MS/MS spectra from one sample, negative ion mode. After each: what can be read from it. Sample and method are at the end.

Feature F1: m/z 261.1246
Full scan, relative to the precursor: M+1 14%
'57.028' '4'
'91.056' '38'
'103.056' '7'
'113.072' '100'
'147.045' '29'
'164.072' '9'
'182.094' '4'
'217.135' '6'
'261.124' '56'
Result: The ion is C14H17N2O3-. Class: Carboxylic acids and derivatives. Confidence 1.00. Retention time: 264 s. CE 77.
Fragment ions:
  91.056 = C7H7-
  103.056 = C8H7-
  113.072 = C5H9N2O-
  147.045 = C9H7O2-
  164.072 = C9H10NO2- loss of C5H7NO
  217.135 = C13H17N2O- loss of CO2
  261.124 = C14H17N2O3- (precursor)

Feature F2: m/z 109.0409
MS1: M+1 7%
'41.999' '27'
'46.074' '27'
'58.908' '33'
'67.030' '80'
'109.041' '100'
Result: Ion C5H5N2O-, likely [M-H]- of C5H6N2O; structure open. Confidence 0.98. Retention time: 264 s. CE 77.
Chance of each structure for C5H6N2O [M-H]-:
  1-Acetylimidazole, CC(=O)n1ccnc1 0.41
  Imidazole-4-acetaldehyde, O=CCc1c[nH]cn1 0.08
  1-imidazol-1-ylethenol, C=C(O)n1ccnc1 0.04
  something else 0.47
Fragment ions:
  41.999 = CNO- loss of C4H5N
  67.030 = C3H3N2- loss of C2H2O
  109.041 = C5H5N2O- (precursor)

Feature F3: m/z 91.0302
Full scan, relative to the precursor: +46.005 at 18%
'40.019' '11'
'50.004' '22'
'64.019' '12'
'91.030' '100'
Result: The ion is C5H3N2-. Confidence 1.00. Retention time: 264 s. CE 77.
Fragment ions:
  50.004 = C3N- loss of C2H3N
  64.019 = C4H2N- loss of HCN
  91.030 = C5H3N2- (precursor)

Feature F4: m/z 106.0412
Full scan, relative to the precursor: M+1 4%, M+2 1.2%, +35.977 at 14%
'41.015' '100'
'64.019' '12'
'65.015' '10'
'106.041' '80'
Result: Ion C5H4N3-, likely [M-H]- of C5H5N3; structure open. Confidence 0.90. Retention time: 265 s. CE 77.
Chance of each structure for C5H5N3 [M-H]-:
  5-ethynyl-1H-imidazol-2-amine, C#Cc1cnc(N)[nH]1 0.11
  CC(CC#N)=NC#N (in silico) 0.04
  something else 0.85
Fragment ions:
  64.019 = C4H2N- loss of CH2N2
  65.015 = C3HN2- loss of C2H3N
  106.041 = C5H4N3- (precursor)

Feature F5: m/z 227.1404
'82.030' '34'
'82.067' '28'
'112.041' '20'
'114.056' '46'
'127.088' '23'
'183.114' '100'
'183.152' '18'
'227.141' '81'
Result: The ion is C11H19N2O3-. Confidence 0.99. Retention time: 265 s. CE 77.
Fragment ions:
  82.030 = C4H4NO-
  82.067 = C5H8N-
  112.041 = C5H6NO2-
  114.056 = C5H8NO2-
  127.088 = C6H11N2O-
  183.114 = C9H15N2O2- loss of C2H4O
  227.141 = C11H19N2O3- (precursor)

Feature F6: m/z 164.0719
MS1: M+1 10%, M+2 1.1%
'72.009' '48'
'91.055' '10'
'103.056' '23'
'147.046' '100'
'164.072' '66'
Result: [M-H]- of C9H11NO2: Phenylalanine, NC(Cc1ccccc1)C(=O)O. Class: Carboxylic acids and derivatives. Confidence 0.97. Retention time: 267 s. CE 77.
Chance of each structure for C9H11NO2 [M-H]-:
  Phenylalanine, NC(Cc1ccccc1)C(=O)O 0.97
  something else 0.03
Fragment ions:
  72.009 = C2H2NO2- loss of C7H8
  91.055 = C7H7- (piece *Cc1ccccc1)
  103.056 = C8H7- loss of CH3NO2
  147.046 = C9H7O2- loss of NH3
  164.072 = C9H10NO2- (precursor)

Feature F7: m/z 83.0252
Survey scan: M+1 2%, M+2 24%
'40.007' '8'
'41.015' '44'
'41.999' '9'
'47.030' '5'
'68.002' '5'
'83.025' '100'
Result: Ion C3H3N2O-, likely [M-H]- of C3H4N2O; structure open. Confidence 0.97. Retention time: 267 s. CE 77.
Chance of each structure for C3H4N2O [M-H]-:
  N-cyanoacetamide, CC(=O)NC#N 0.43
  something else 0.57
Fragment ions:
  41.999 = CNO- loss of C2H3N
  68.002 = C2N2O-•
  83.025 = C3H3N2O- (precursor)

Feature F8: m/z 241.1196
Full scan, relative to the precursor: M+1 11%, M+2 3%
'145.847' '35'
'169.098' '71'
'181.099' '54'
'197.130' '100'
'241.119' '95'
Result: The ion is C11H17N2O4-. Confidence 0.97. Retention time: 267 s. CE 77.
Fragment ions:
  169.098 = C8H13N2O2- loss of C3H4O2
  181.099 = C9H13N2O2- loss of C2H4O2
  197.130 = C10H17N2O2- loss of CO2
  241.119 = C11H17N2O4- (precursor)

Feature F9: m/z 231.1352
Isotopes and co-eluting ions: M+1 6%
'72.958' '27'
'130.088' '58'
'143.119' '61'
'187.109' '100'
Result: Ion C10H19N2O4-, likely [M-H]- of C10H20N2O4; structure open. Class: Carboxylic acids and derivatives. Confidence 0.98. Retention time: 267 s. CE 77.
Chance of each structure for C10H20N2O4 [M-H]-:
  Threonylleucine, CC(C)CC(NC(=O)C(N)C(C)O)C(=O)O 0.30
  Thr-Ile, CCC(C)C(NC(=O)C(N)C(C)O)C(=O)O 0.20
  something else 0.50
Fragment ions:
  130.088 = C6H12NO2-
  143.119 = C7H15N2O- loss of C3H4O3
  187.109 = C8H15N2O3- loss of C2H4O

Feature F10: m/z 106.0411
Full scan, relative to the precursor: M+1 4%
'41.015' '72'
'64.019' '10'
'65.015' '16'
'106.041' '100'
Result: Ion C5H4N3-, likely [M-H]- of C5H5N3; structure open. Confidence 0.90. Retention time: 269 s. CE 77.
Chance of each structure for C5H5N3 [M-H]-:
  5-ethynyl-1H-imidazol-2-amine, C#Cc1cnc(N)[nH]1 0.11
  CC(CC#N)=NC#N (in silico) 0.04
  something else 0.85
Fragment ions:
  64.019 = C4H2N- loss of CH2N2
  65.015 = C3HN2- loss of C2H3N
  106.041 = C5H4N3- (precursor)

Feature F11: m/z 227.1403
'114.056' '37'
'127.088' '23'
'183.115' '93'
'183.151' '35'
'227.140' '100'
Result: The ion is C11H19N2O3-. Confidence 0.92. Retention time: 269 s. CE 77.
Fragment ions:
  114.056 = C5H8NO2-
  127.088 = C6H11N2O-
  183.115 = C9H15N2O2- loss of C2H4O
  183.151 = C10H19N2O- loss of CO2
  227.140 = C11H19N2O3- (precursor)

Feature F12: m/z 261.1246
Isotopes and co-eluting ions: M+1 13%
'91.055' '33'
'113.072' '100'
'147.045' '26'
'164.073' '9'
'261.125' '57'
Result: The ion is C14H17N2O3-. Class: Carboxylic acids and derivatives. Confidence 1.00. Retention time: 270 s. CE 77.
Fragment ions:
  91.055 = C7H7-
  113.072 = C5H9N2O-
  147.045 = C9H7O2-
  164.073 = C9H10NO2- loss of C5H7NO
  261.125 = C14H17N2O3- (precursor)

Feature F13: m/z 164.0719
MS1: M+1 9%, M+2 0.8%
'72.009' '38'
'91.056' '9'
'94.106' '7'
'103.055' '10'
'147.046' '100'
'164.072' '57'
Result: [M-H]- of C9H11NO2: Phenylalanine, NC(Cc1ccccc1)C(=O)O. Class: Carboxylic acids and derivatives. Confidence 0.97. Retention time: 270 s. CE 77.
Chance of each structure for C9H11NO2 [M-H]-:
  Phenylalanine, NC(Cc1ccccc1)C(=O)O 0.97
  something else 0.03
Fragment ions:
  72.009 = C2H2NO2- loss of C7H8
  91.056 = C7H7- (piece *Cc1ccccc1)
  103.055 = C8H7- loss of CH3NO2
  147.046 = C9H7O2- loss of NH3
  164.072 = C9H10NO2- (precursor)

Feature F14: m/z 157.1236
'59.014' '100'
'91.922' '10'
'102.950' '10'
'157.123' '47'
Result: Ion C9H17O2-, likely [M-H]- of C9H18O2; structure open. Confidence 0.91. Retention time: 271 s. CE 77.
Chance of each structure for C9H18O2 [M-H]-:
  Heptyl acetate, CCCCCCCOC(C)=O 0.30
  something else 0.70
Fragment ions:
  59.014 = C2H3O2- loss of C7H14
  157.123 = C9H17O2- (precursor)

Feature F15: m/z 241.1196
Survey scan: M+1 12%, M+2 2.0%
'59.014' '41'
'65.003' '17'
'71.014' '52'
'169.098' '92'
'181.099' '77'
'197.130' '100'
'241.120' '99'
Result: The ion is C11H17N2O4-. Confidence 1.00. Retention time: 271 s. CE 77.
Fragment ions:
  59.014 = C2H3O2-
  65.003 = C4HO-
  71.014 = C3H3O2-
  169.098 = C8H13N2O2- loss of C3H4O2
  181.099 = C9H13N2O2- loss of C2H4O2
  197.130 = C10H17N2O2- loss of CO2
  241.120 = C11H17N2O4- (precursor)

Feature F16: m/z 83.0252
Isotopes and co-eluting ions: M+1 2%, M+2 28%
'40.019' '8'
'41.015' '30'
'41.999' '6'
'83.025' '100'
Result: Ion C3H3N2O-, likely [M-H]- of C3H4N2O; structure open. Confidence 0.96. Retention time: 271 s. CE 77.
Chance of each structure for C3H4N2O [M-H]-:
  N-cyanoacetamide, CC(=O)NC#N 0.25
  something else 0.75
Fragment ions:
  40.019 = C2H2N- loss of HNCO
  41.999 = CNO- loss of C2H3N
  83.025 = C3H3N2O- (precursor)

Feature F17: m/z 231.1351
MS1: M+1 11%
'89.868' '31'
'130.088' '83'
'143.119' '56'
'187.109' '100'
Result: Ion C10H19N2O4-, likely [M-H]- of C10H20N2O4; structure open. Class: Carboxylic acids and derivatives. Confidence 0.99. Retention time: 271 s. CE 77.
Chance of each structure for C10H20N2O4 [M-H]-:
  Threonylleucine, CC(C)CC(NC(=O)C(N)C(C)O)C(=O)O 0.30
  Thr-Ile, CCC(C)C(NC(=O)C(N)C(C)O)C(=O)O 0.20
  something else 0.50
Fragment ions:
  130.088 = C6H12NO2-
  143.119 = C7H15N2O- loss of C3H4O3
  187.109 = C8H15N2O3- loss of C2H4O

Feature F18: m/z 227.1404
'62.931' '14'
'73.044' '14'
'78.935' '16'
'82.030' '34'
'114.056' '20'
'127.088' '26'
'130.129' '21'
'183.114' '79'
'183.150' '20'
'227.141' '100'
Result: The ion is C11H19N2O3-. Class: Carboxylic acids and derivatives. Confidence 0.98. Retention time: 272 s. CE 77.
Fragment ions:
  82.030 = C4H4NO-
  114.056 = C5H8NO2-
  127.088 = C6H11N2O-
  183.114 = C9H15N2O2- loss of C2H4O
  183.150 = C10H19N2O- loss of CO2
  227.141 = C11H19N2O3- (precursor)

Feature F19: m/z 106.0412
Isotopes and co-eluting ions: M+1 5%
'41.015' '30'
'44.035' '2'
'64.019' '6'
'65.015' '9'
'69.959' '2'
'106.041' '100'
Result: Ion C5H4N3-, likely [M-H]- of C5H5N3; structure open. Confidence 0.90. Retention time: 272 s. CE 77.
Chance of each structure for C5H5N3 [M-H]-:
  5-ethynyl-1H-imidazol-2-amine, C#Cc1cnc(N)[nH]1 0.11
  CC(CC#N)=NC#N (in silico) 0.04
  something else 0.85
Fragment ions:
  64.019 = C4H2N- loss of CH2N2
  65.015 = C3HN2- loss of C2H3N
  106.041 = C5H4N3- (precursor)

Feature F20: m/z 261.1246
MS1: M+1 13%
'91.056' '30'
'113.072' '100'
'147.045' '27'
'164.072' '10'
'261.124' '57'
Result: The ion is C14H17N2O3-. Class: Carboxylic acids and derivatives. Confidence 1.00. Retention time: 274 s. CE 77.
Fragment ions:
  91.056 = C7H7-
  113.072 = C5H9N2O-
  147.045 = C9H7O2-
  164.072 = C9H10NO2- loss of C5H7NO
  261.124 = C14H17N2O3- (precursor)

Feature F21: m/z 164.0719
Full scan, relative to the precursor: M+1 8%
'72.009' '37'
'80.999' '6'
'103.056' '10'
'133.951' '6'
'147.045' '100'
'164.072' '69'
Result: [M-H]- of C9H11NO2: Phenylalanine, NC(Cc1ccccc1)C(=O)O. Class: Carboxylic acids and derivatives. Confidence 0.97. Retention time: 274 s. CE 77.
Chance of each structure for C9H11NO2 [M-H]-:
  Phenylalanine, NC(Cc1ccccc1)C(=O)O 0.97
  something else 0.03
Fragment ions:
  72.009 = C2H2NO2- loss of C7H8
  80.999 = C4HO2- loss of C5H9N
  103.056 = C8H7- loss of CH3NO2
  147.045 = C9H7O2- loss of NH3
  164.072 = C9H10NO2- (precursor)

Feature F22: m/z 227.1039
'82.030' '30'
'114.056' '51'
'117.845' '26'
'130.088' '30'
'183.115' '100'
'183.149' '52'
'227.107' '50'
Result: Ion C10H15N2O4-, likely [M-H]- of C10H16N2O4; structure open. Class: Carboxylic acids and derivatives. Confidence 0.94. Retention time: 274 s. CE 77.
Chance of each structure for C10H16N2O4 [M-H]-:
  Pyroglutamylvaline, CC(C)C(NC(=O)C1CCC(=O)N1)C(=O)O 0.18
  something else 0.82
Fragment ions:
  82.030 = C4H4NO-
  114.056 = C5H8NO2-
  130.088 = C6H12NO2- loss of C4H3NO2
  183.115 = C9H15N2O2- loss of CO2
  227.107 = C10H15N2O4- (precursor)

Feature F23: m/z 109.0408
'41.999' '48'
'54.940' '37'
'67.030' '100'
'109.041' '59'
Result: Ion C5H5N2O-, likely [M-H]- of C5H6N2O; structure open. Confidence 0.99. Retention time: 274 s. CE 77.
Chance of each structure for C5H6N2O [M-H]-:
  1-Acetylimidazole, CC(=O)n1ccnc1 0.36
  Imidazole-4-acetaldehyde, O=CCc1c[nH]cn1 0.09
  1-imidazol-1-ylethenol, C=C(O)n1ccnc1 0.03
  something else 0.52
Fragment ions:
  41.999 = CNO- loss of C4H5N
  67.030 = C3H3N2- loss of C2H2O
  109.041 = C5H5N2O- (precursor)

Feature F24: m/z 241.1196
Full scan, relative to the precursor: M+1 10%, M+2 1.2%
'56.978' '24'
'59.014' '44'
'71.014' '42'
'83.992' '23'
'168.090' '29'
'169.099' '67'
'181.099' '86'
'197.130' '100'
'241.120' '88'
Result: The ion is C11H17N2O4-. Confidence 1.00. Retention time: 275 s. CE 77.
Fragment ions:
  59.014 = C2H3O2-
  71.014 = C3H3O2-
  168.090 = C8H12N2O2-•
  169.099 = C8H13N2O2- loss of C3H4O2
  181.099 = C9H13N2O2- loss of C2H4O2
  197.130 = C10H17N2O2- loss of CO2
  241.120 = C11H17N2O4- (precursor)

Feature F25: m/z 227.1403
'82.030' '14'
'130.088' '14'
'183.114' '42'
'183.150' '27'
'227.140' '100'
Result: The ion is C11H19N2O3-. Class: Carboxylic acids and derivatives. Confidence 0.98. Retention time: 275 s. CE 77.
Fragment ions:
  82.030 = C4H4NO-
  130.088 = C6H12NO2- loss of C5H7NO
  183.114 = C9H15N2O2- loss of C2H4O
  183.150 = C10H19N2O- loss of CO2
  227.140 = C11H19N2O3- (precursor)

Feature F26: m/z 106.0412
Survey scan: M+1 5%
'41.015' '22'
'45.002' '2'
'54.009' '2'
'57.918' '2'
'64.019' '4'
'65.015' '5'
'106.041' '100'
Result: Ion C5H4N3-, likely [M-H]- of C5H5N3; structure open. Confidence 0.89. Retention time: 276 s. CE 77.
Chance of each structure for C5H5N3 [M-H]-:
  5-ethynyl-1H-imidazol-2-amine, C#Cc1cnc(N)[nH]1 0.11
  CC(CC#N)=NC#N (in silico) 0.04
  something else 0.85
Fragment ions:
  64.019 = C4H2N- loss of CH2N2
  65.015 = C3HN2- loss of C2H3N
  106.041 = C5H4N3- (precursor)

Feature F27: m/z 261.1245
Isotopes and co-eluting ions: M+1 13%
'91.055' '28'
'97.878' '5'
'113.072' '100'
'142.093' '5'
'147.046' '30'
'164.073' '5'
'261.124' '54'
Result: The ion is C14H17N2O3-. Class: Carboxylic acids and derivatives. Confidence 1.00. Retention time: 277 s. CE 77.
Fragment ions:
  91.055 = C7H7-
  113.072 = C5H9N2O-
  147.046 = C9H7O2-
  261.124 = C14H17N2O3- (precursor)

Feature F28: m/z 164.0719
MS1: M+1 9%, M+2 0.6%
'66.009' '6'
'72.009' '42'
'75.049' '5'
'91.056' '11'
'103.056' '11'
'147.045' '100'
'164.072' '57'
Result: [M-H]- of C9H11NO2: Phenylalanine, NC(Cc1ccccc1)C(=O)O. Class: Carboxylic acids and derivatives. Confidence 0.97. Retention time: 278 s. CE 77.
Chance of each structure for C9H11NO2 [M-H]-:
  Phenylalanine, NC(Cc1ccccc1)C(=O)O 0.97
  something else 0.03
Fragment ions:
  72.009 = C2H2NO2- loss of C7H8
  91.056 = C7H7- (piece *Cc1ccccc1)
  103.056 = C8H7- loss of CH3NO2
  147.045 = C9H7O2- loss of NH3
  164.072 = C9H10NO2- (precursor)

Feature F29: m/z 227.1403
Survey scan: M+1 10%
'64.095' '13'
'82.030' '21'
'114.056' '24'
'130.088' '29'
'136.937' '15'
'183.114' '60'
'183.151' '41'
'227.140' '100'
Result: The ion is C11H19N2O3-. Class: Carboxylic acids and derivatives. Confidence 1.00. Retention time: 279 s. CE 77.
Fragment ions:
  82.030 = C4H4NO-
  114.056 = C5H8NO2-
  130.088 = C6H12NO2- loss of C5H7NO
  183.114 = C9H15N2O2- loss of C2H4O
  183.151 = C10H19N2O- loss of CO2
  227.140 = C11H19N2O3- (precursor)

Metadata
Organism: Escherichia coli
Acquired on: Thermo Orbitrap Exploris 240
Sample metadata: material: bacterial cell pellet; dose: 4x MIC; time: 4 h; strain: clinical isolate
Data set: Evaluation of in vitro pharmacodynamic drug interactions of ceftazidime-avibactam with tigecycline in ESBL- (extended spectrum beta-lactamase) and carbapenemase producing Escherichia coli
